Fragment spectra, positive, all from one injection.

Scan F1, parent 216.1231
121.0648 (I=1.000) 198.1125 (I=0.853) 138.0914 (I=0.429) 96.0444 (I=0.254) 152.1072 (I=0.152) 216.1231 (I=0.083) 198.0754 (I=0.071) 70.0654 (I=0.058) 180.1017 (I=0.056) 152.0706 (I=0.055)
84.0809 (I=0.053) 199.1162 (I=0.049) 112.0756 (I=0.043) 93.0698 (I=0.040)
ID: Likely formula C10H17NO4 ([M+H]+, ion C10H18NO4+). tR 0.6 min.
Peaks: 216.1231 C10H18NO4+ (precursor); 198.1125 C10H16NO3+ loss of H2O; 180.1017 C10H14NO2+ loss of 2 H2O; 152.1072 C9H14NO+ loss of CH2O2 + H2O; 152.0706 C8H10NO2+ loss of C2H8O2; 138.0914 C8H12NO+ loss of C2H6O3; 121.0648 C8H9O+ loss of C2H9NO3; 112.0756 C6H10NO+; 96.0444 C5H6NO+; 93.0698 C7H9+; 84.0809 C5H10N+; 70.0654 C4H8N+

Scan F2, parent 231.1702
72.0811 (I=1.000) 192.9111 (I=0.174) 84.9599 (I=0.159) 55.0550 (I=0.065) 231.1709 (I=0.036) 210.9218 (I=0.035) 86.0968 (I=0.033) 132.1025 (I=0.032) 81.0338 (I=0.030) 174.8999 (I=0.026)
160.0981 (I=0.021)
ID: Likely formula C11H22N2O3 ([M+H]+, ion C11H23N2O3+). Class: Carboxylic acids and derivatives. tR 1.1 min.
Ranked candidates for C11H22N2O3 [M+H]+: Valylleucine, CC(C)CC(NC(=O)C(N)C(C)C)C(=O)O (8%); ValylIsoleucine, CCC(C)C(NC(=O)C(N)C(C)C)C(=O)O (5%); none of these (87%)
Peaks: 231.1709 C11H23N2O3+ (precursor); 72.0811 C4H10N+; 55.0550 C4H7+

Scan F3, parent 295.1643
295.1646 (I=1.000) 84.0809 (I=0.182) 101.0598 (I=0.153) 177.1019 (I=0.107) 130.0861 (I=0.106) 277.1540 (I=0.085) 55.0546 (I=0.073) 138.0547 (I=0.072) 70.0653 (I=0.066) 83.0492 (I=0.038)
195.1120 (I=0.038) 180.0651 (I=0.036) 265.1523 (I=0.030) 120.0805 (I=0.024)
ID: Tentative composition C15H23N2O4+. tR 0.6 min.
Peaks: 295.1646 C15H23N2O4+ (precursor); 277.1540 C15H21N2O3+ loss of H2O; 195.1120 C10H15N2O2+; 180.0651 C9H10NO3+; 177.1019 C10H13N2O+; 138.0547 C7H8NO2+; 130.0861 C6H12NO2+; 120.0805 C8H10N+; 101.0598 C5H9O2+; 84.0809 C5H10N+; 83.0492 C5H7O+; 70.0653 C4H8N+; 55.0546 C4H7+

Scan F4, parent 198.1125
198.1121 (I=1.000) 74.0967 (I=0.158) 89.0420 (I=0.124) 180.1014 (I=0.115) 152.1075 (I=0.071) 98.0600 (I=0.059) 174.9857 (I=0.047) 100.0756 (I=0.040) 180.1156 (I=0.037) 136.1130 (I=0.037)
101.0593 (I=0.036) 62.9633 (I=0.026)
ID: Composition C10H16NO3+; not identified further. tR 1.1 min.
Peaks: 198.1121 C10H16NO3+ (precursor); 180.1014 C10H14NO2+ loss of H2O; 152.1075 C9H14NO+ loss of CH2O2; 136.1130 C9H14N+ loss of CH2O3; 101.0593 C5H9O2+ loss of C5H7NO; 100.0756 C5H10NO+ loss of C5H6O2; 98.0600 C5H8NO+; 74.0967 C4H12N+

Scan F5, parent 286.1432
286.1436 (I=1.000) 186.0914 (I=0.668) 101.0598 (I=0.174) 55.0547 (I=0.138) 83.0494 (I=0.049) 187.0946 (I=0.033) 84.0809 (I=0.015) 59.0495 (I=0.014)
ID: Composition C17H20NO3+; not identified further. tR 2.2 min.
Peaks: 286.1436 C17H20NO3+ (precursor); 186.0914 C12H12NO+; 101.0598 C5H9O2+; 83.0494 C5H7O+; 55.0547 C4H7+

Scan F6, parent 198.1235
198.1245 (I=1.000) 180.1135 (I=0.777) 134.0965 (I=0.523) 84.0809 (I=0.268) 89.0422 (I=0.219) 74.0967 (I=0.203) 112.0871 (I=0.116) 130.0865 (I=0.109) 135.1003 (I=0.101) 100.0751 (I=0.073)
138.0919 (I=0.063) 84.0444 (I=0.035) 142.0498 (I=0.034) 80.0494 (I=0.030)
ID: Likely formula C9H15N3O2 ([M+H]+, ion C9H16N3O2+). tR 0.9 min.
Ranked candidates for C9H15N3O2 [M+H]+: O=C(O)CCCNCCc1cnc[nH]1 (in silico) (19%); none of these (81%)
Peaks: 198.1245 C9H16N3O2+ (precursor); 180.1135 C9H14N3O+ loss of H2O; 138.0919 C8H12NO+ loss of CH4N2O; 130.0865 C6H12NO2+ loss of C3H4N2; 112.0871 C5H10N3+ loss of C4H6O2; 100.0751 C5H10NO+ loss of C4H6N2O; 84.0809 C5H10N+; 84.0444 C4H6NO+; 74.0967 C4H12N+

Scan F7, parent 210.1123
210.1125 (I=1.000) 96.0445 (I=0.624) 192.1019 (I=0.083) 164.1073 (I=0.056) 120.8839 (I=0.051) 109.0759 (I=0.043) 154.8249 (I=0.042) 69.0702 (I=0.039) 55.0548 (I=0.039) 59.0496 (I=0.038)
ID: Tentative composition C11H16NO3+. tR 1.2 min.
Ranked candidates for C11H15NO3 [M+H]+: 6-(4-oxo-1-pyridinyl)hexanoic acid, O=C(O)CCCCCn1ccc(=O)cc1 (11%); 6-pyridin-3-yloxyhexanoic acid, O=C(O)CCCCCOc1cccnc1 (5%); none of these (84%)
Peaks: 210.1125 C11H16NO3+ (precursor); 192.1019 C11H14NO2+ loss of H2O; 164.1073 C10H14NO+ loss of CH2O2; 96.0445 C5H6NO+; 69.0702 C5H9+; 59.0496 C3H7O+; 55.0548 C4H7+

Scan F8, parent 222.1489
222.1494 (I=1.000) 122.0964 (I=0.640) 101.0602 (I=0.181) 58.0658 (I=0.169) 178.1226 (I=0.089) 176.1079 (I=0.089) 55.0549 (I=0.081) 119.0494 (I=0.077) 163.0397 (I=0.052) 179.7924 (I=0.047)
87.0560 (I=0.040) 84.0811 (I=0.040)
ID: Composition C13H20NO2+; not identified further. tR 1.1 min.
Peaks: 222.1494 C13H20NO2+ (precursor); 178.1226 C11H16NO+ loss of C2H4O; 176.1079 C11H14NO+ loss of C2H6O; 122.0964 C8H12N+; 119.0494 C8H7O+; 101.0602 C5H9O2+; 84.0811 C5H10N+; 58.0658 C3H8N+; 55.0549 C4H7+

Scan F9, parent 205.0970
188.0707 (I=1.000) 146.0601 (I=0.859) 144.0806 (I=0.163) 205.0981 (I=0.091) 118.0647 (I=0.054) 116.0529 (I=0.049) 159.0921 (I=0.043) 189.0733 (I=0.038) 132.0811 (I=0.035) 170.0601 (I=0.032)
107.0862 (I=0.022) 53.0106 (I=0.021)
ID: Tryptophan, C11H12N2O2, [M+H]+, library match (level 2). SMILES NC(Cc1c[nH]c2ccccc12)C(=O)O The isomer O=C(O)CNCc1c[nH]c2ccccc12 fits about as well. tR 0.8 min.
Peaks: 205.0981 C11H13N2O2+ (precursor); 188.0707 C11H10NO2+ loss of NH3; 170.0601 C11H8NO+ loss of H2O + NH3; 159.0921 C10H11N2+ loss of CH2O2; 146.0601 C9H8NO+ loss of C2H5NO; 144.0806 C10H10N+ loss of CH3NO2; 132.0811 C9H10N+ loss of C2H3NO2; 118.0647 C8H8N+ loss of C3H5NO2

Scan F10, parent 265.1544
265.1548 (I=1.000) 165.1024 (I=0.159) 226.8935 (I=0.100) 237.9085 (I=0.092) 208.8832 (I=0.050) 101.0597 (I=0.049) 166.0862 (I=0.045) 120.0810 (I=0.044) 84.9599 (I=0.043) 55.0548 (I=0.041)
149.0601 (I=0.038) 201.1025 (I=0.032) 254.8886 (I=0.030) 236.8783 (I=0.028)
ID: Composition C14H21N2O3+; not identified further. tR 0.9 min.
Peaks: 265.1548 C14H21N2O3+ (precursor); 201.1025 C12H13N2O+ loss of C2H8O2; 166.0862 C9H12NO2+ loss of C5H9NO; 165.1024 C9H13N2O+; 149.0601 C9H9O2+; 120.0810 C8H10N+; 101.0597 C5H9O2+; 55.0548 C4H7+

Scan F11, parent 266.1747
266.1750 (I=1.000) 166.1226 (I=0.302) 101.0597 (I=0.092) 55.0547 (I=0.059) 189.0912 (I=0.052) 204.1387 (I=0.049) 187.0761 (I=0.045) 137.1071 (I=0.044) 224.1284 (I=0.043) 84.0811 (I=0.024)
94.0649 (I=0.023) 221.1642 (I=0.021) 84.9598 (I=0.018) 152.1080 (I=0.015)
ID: Composition C15H24NO3+; not identified further. tR 2.3 min.
Peaks: 266.1750 C15H24NO3+ (precursor); 224.1284 C12H18NO3+ loss of C3H6; 204.1387 C13H18NO+ loss of C2H6O2; 189.0912 C12H13O2+ loss of C3H11NO; 166.1226 C10H16NO+; 152.1080 C9H14NO+; 101.0597 C5H9O2+; 94.0649 C6H8N+; 84.0811 C5H10N+; 55.0547 C4H7+

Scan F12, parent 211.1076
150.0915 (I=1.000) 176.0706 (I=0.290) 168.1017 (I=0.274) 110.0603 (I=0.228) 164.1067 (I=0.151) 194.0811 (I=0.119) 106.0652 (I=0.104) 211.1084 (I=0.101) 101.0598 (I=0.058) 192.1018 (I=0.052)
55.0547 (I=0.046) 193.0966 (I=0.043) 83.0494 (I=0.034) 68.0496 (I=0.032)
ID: Composition C10H15N2O3+; not identified further. tR 1.9 min.
Peaks: 211.1084 C10H15N2O3+ (precursor); 194.0811 C10H12NO3+ loss of NH3; 193.0966 C10H13N2O2+ loss of H2O; 176.0706 C10H10NO2+ loss of H2O + NH3; 168.1017 C9H14NO2+ loss of HNCO; 150.0915 C9H12NO+ loss of CH3NO2; 110.0603 C6H8NO+; 106.0652 C7H8N+; 101.0598 C5H9O2+; 55.0547 C4H7+

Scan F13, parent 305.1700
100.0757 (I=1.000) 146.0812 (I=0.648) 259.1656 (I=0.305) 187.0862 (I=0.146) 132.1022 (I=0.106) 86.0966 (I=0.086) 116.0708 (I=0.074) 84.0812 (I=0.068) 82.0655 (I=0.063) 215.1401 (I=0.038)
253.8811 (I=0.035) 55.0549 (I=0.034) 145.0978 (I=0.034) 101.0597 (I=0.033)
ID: Likely formula C13H24N2O6 ([M+H]+, ion C13H25N2O6+). tR 0.9 min.
Ranked candidates for C13H24N2O6 [M+H]+: CCC(C)C(NC(=O)C(NC(C)C(=O)O)C(C)O)C(=O)O (in silico) (5%); CCC(C)C(NC(=O)C(C)NC(C(=O)O)C(C)O)C(=O)O (in silico) (5%); none of these (90%)
Peaks: 259.1656 C12H23N2O4+ loss of CH2O2; 187.0862 C11H11N2O+; 146.0812 C6H12NO3+; 132.1022 C6H14NO2+; 116.0708 C5H10NO2+; 100.0757 C5H10NO+; 86.0966 C5H12N+; 84.0812 C5H10N+; 82.0655 C5H8N+

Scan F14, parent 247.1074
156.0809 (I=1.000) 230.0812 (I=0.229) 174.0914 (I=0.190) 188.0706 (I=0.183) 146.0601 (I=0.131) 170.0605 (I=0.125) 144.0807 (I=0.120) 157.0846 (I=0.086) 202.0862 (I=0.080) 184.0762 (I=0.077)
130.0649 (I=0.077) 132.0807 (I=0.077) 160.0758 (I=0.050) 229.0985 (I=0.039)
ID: Likely formula C13H14N2O3 ([M+H]+, ion C13H15N2O3+). tR 1.4 min.
Ranked candidates for C13H14N2O3 [M+H]+: O=C(O)C1Cc2c([nH]c3ccccc23)C(CO)N1 (43%); 2-amino-5-(1H-indol-3-yl)-4-oxopentanoic acid, NC(CC(=O)Cc1c[nH]c2ccccc12)C(=O)O (4%); none of these (53%)
Peaks: 230.0812 C13H12NO3+ loss of NH3; 202.0862 C12H12NO2+ loss of CH3NO; 188.0706 C11H10NO2+ loss of C2H5NO; 184.0762 C12H10NO+ loss of CH5NO2; 174.0914 C11H12NO+ loss of C2H3NO2; 170.0605 C11H8NO+ loss of C2H7NO2; 160.0758 C10H10NO+ loss of C3H5NO2; 156.0809 C11H10N+ loss of C2H5NO3; 146.0601 C9H8NO+; 144.0807 C10H10N+; 132.0807 C9H10N+; 130.0649 C9H8N+

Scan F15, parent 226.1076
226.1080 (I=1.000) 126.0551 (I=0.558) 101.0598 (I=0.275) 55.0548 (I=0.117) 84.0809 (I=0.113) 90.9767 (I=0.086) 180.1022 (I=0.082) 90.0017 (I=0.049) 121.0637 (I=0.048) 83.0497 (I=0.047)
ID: Likely formula C11H15NO4 ([M+H]+, ion C11H16NO4+). tR 2.1 min.
Ranked candidates for C11H15NO4 [M+H]+: 5-(3-hydroxy-2-methyl-4-oxo-1-pyridinyl)pentanoic acid, Cc1c(O)c(=O)ccn1CCCCC(=O)O (16%); Cc1cc(O)cc(=O)n1CCCCC(=O)O (in silico) (6%); none of these (78%)
Peaks: 226.1080 C11H16NO4+ (precursor); 180.1022 C10H14NO2+ loss of CH2O2; 126.0551 C6H8NO2+; 101.0598 C5H9O2+; 84.0809 C5H10N+; 83.0497 C5H7O+; 55.0548 C4H7+

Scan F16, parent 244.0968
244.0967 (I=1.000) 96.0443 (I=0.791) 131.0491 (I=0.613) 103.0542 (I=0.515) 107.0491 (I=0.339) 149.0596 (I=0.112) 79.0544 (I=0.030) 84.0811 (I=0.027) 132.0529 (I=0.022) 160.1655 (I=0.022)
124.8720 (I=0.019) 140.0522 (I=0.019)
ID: Composition C14H14NO3+; not identified further. Class: Phenylpropanoic acids. tR 2.2 min.
Ranked candidates for C14H14NO3 [M]+: 2-(3-hydroxypyridin-1-ium-1-yl)-3-phenylpropanoate, O=C(O)C(Cc1ccccc1)[n+]1cccc(O)c1 (30%); none of these (70%)
Peaks: 244.0967 C14H14NO3+ (precursor); 149.0596 C9H9O2+ loss of C5H5NO; 131.0491 C9H7O+; 107.0491 C7H7O+; 103.0542 C8H7+; 96.0443 C5H6NO+

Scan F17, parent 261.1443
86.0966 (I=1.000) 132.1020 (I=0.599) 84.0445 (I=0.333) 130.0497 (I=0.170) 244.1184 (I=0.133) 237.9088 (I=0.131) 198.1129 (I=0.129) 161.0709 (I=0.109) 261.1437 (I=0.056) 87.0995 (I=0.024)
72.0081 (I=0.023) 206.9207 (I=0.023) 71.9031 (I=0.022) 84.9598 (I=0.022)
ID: gamma-Glutamylleucine, C11H20N2O5, [M+H]+, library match (level 2). SMILES CC(C)CC(NC(=O)CCC(N)C(=O)O)C(=O)O Isomers are not excluded. Compound class: Organic acids and derivatives > Carboxylic acids and derivatives. tR 1.1 min.
Peaks: 261.1437 C11H21N2O5+ (precursor); 244.1184 C11H18NO5+ loss of NH3; 198.1129 C10H16NO3+ loss of CH5NO2; 132.1020 C6H14NO2+; 130.0497 C5H8NO3+; 86.0966 C5H12N+; 84.0445 C4H6NO+

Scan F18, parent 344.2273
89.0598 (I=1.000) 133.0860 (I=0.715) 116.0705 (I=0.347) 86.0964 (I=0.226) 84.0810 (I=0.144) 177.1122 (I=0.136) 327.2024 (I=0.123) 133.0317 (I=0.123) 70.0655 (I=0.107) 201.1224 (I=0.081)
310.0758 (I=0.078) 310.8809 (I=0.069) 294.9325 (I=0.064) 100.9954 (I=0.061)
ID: Composition C14H34NO8+; not identified further. Class: Organooxygen compounds. tR 2.3 min.
Peaks: 327.2024 C14H31O8+ loss of NH3; 177.1122 C8H17O4+; 133.0860 C6H13O3+; 89.0598 C4H9O2+

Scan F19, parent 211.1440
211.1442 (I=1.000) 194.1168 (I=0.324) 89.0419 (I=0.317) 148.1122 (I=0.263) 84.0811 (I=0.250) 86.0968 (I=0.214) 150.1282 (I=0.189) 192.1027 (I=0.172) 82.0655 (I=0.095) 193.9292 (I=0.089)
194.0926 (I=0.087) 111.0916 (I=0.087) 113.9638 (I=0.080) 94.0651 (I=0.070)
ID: Composition C11H19N2O2+; not identified further. tR 0.8 min.
Peaks: 211.1442 C11H19N2O2+ (precursor); 194.1168 C11H16NO2+ loss of NH3; 150.1282 C10H16N+ loss of CH3NO2; 148.1122 C10H14N+ loss of CH5NO2; 111.0916 C6H11N2+; 94.0651 C6H8N+; 86.0968 C5H12N+; 84.0811 C5H10N+; 82.0655 C5H8N+

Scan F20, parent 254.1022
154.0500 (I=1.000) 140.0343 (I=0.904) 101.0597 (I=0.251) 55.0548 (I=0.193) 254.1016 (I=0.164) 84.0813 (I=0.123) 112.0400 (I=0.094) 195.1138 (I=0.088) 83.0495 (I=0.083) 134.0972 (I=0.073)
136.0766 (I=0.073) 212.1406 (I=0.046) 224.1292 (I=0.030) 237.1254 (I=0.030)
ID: Composition C12H16NO5+; not identified further. tR 0.9 min.
Peaks: 254.1016 C12H16NO5+ (precursor); 154.0500 C7H8NO3+; 140.0343 C6H6NO3+; 136.0766 C8H10NO+; 134.0972 C9H12N+; 112.0400 C5H6NO2+; 101.0597 C5H9O2+; 84.0813 C5H10N+; 83.0495 C5H7O+; 55.0548 C4H7+

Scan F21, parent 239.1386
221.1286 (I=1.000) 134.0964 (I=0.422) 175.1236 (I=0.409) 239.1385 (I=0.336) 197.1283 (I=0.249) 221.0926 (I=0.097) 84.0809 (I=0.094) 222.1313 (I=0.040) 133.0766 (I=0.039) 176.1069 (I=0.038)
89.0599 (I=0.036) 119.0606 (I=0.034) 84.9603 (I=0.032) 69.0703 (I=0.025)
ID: Composition C12H19N2O3+; not identified further. tR 2.2 min.
Peaks: 239.1385 C12H19N2O3+ (precursor); 221.1286 C12H17N2O2+ loss of H2O; 197.1283 C10H17N2O2+ loss of C2H2O; 175.1236 C11H15N2+ loss of CH2O2 + H2O; 134.0964 C9H12N+; 84.0809 C5H10N+

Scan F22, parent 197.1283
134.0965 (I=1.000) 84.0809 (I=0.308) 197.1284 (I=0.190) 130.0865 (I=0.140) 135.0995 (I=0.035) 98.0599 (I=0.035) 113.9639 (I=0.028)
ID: Composition C10H17N2O2+; not identified further. Class: Carboxylic acids and derivatives. tR 1.4 min.
Peaks: 197.1284 C10H17N2O2+ (precursor); 134.0965 C9H12N+ loss of CH5NO2; 130.0865 C6H12NO2+ loss of C4H5N; 84.0809 C5H10N+

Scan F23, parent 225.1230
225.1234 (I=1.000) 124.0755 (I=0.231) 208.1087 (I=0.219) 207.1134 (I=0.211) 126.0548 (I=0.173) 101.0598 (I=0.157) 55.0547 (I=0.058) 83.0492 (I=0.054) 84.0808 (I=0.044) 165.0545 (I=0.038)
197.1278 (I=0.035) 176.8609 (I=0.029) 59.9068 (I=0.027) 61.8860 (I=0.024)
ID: Composition C11H17N2O3+; not identified further. tR 1.0 min.
Peaks: 225.1234 C11H17N2O3+ (precursor); 207.1134 C11H15N2O2+ loss of H2O; 197.1278 C10H17N2O2+ loss of CO; 165.0545 C9H9O3+ loss of C2H8N2; 126.0548 C6H8NO2+ loss of C5H9NO; 124.0755 C7H10NO+; 101.0598 C5H9O2+; 84.0808 C5H10N+; 83.0492 C5H7O+; 55.0547 C4H7+

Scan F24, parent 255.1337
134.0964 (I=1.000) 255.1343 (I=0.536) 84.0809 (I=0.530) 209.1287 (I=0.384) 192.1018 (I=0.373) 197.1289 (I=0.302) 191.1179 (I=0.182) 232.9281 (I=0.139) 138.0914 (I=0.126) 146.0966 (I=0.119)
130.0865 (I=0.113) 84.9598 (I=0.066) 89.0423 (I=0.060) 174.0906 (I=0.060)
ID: Likely formula C12H18N2O4 ([M+H]+, ion C12H19N2O4+). tR 0.8 min.
Ranked candidates for C12H18N2O4 [M+H]+: pyrraline, NC(CCCCn1c(C=O)ccc1CO)C(=O)O (9%); NC(CCCCn1cccc1C(=O)CO)C(=O)O (in silico) (5%); none of these (86%)
Peaks: 255.1343 C12H19N2O4+ (precursor); 209.1287 C11H17N2O2+ loss of CH2O2; 197.1289 C10H17N2O2+ loss of C2H2O2; 192.1018 C11H14NO2+ loss of CH5NO2; 191.1179 C11H15N2O+ loss of CH2O2 + H2O; 174.0906 C11H12NO+ loss of CH7NO3; 146.0966 C10H12N+; 138.0914 C8H12NO+; 134.0964 C9H12N+; 130.0865 C6H12NO2+; 84.0809 C5H10N+

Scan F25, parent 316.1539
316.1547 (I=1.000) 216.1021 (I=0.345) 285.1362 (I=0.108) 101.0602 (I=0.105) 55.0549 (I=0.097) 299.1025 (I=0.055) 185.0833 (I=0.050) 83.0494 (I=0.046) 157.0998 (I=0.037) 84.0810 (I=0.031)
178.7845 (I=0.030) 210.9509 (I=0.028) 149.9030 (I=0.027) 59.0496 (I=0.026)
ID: Composition C18H22NO4+; not identified further. tR 1.2 min.
Peaks: 316.1547 C18H22NO4+ (precursor); 285.1362 C17H19NO3+•; 216.1021 C13H14NO2+; 185.0833 C12H11NO+•; 101.0602 C5H9O2+; 84.0810 C5H10N+; 83.0494 C5H7O+; 59.0496 C3H7O+; 55.0549 C4H7+

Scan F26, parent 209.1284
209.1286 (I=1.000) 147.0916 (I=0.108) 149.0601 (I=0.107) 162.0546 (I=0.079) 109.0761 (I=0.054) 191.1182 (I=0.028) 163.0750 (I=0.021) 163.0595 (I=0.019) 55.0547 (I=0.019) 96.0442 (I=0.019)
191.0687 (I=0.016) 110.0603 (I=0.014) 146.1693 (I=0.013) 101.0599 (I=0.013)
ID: Composition C11H17N2O2+; not identified further. tR 1.1 min.
Peaks: 209.1286 C11H17N2O2+ (precursor); 191.1182 C11H15N2O+ loss of H2O; 163.0750 C10H11O2+ loss of CH6N2; 149.0601 C9H9O2+ loss of C2H8N2; 147.0916 C9H11N2+ loss of C2H6O2; 110.0603 C6H8NO+ loss of C5H9NO; 109.0761 C6H9N2+; 101.0599 C5H9O2+; 96.0442 C5H6NO+; 55.0547 C4H7+

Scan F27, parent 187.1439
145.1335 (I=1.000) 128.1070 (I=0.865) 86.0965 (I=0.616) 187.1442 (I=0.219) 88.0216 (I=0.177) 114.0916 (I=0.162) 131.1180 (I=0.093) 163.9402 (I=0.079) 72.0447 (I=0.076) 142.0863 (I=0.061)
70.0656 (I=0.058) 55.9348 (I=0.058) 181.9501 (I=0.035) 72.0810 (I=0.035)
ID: Neutral formula C9H18N2O2 ([M+H]+); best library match N-(5-acetamidopentyl)acetamide, SMILES O=C(C)NCCCCCNC(C)=O. Class: Organic acids and derivatives > Carboxylic acids and derivatives. tR 0.7 min.
Peaks: 187.1442 C9H19N2O2+ (precursor); 145.1335 C7H17N2O+ loss of C2H2O; 131.1180 C6H15N2O+ loss of C3H4O; 128.1070 C7H14NO+ (piece *CCCCCNC(C)=O); 114.0916 C6H12NO+ (piece *CCCCNC(C)=O); 86.0965 C5H12N+; 72.0447 C3H6NO+

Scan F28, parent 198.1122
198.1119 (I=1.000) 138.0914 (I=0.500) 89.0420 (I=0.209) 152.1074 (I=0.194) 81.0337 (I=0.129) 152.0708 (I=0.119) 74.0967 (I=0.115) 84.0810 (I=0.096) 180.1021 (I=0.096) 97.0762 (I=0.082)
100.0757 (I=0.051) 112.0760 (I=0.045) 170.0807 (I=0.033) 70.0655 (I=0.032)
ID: Composition C10H16NO3+; not identified further. tR 0.6 min.
Peaks: 198.1119 C10H16NO3+ (precursor); 180.1021 C10H14NO2+ loss of H2O; 170.0807 C8H12NO3+ loss of C2H4; 152.1074 C9H14NO+ loss of CH2O2; 152.0708 C8H10NO2+ loss of C2H6O; 138.0914 C8H12NO+ loss of C2H4O2; 112.0760 C6H10NO+ loss of C4H6O2; 100.0757 C5H10NO+ loss of C5H6O2; 84.0810 C5H10N+; 81.0337 C5H5O+; 74.0967 C4H12N+; 70.0655 C4H8N+

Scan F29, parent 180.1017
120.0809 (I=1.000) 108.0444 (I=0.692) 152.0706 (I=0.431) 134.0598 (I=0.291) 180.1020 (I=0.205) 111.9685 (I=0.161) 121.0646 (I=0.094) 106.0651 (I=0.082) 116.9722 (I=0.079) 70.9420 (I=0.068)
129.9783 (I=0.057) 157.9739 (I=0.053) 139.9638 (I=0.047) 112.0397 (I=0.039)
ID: Likely formula C10H13NO2 ([M+H]+, ion C10H14NO2+). tR 1.3 min.
Ranked candidates for C10H13NO2 [M+H]+: N-[4-(2-hydroxyethyl)phenyl]acetamide, CC(=O)Nc1ccc(CCO)cc1 (6%); Methyl l-phenylalaninate, COC(=O)C(N)Cc1ccccc1 (4%); none of these (90%)
Peaks: 180.1020 C10H14NO2+ (precursor); 152.0706 C8H10NO2+ loss of C2H4; 134.0598 C8H8NO+ loss of C2H6O; 121.0646 C8H9O+ loss of C2H5NO; 120.0809 C8H10N+ loss of C2H4O2; 108.0444 C6H6NO+ loss of C4H8O; 106.0651 C7H8N+ loss of C3H6O2

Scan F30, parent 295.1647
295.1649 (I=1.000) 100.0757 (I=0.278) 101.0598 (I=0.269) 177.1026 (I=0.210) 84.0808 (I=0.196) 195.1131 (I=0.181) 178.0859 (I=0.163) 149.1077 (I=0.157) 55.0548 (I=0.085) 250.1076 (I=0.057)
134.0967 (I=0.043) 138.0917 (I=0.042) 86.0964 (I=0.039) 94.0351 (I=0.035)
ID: Composition C15H23N2O4+; not identified further. tR 1.1 min.
Peaks: 295.1649 C15H23N2O4+ (precursor); 250.1076 C13H16NO4+ loss of C2H7N; 195.1131 C10H15N2O2+; 178.0859 C10H12NO2+; 177.1026 C10H13N2O+; 149.1077 C9H13N2+; 138.0917 C8H12NO+; 134.0967 C9H12N+; 101.0598 C5H9O2+; 100.0757 C5H10NO+; 86.0964 C5H12N+; 84.0808 C5H10N+; 55.0548 C4H7+

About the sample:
Sample origin: Rattus norvegicus
Instrument: Q Exactive
Study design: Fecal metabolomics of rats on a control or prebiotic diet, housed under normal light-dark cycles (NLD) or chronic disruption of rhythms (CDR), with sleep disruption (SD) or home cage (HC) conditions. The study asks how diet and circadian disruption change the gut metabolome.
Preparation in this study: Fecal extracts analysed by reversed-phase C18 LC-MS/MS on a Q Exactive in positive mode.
Material: feces
Treatment: prebiotic diet
Data set: ONR Primary - Rat - fecal
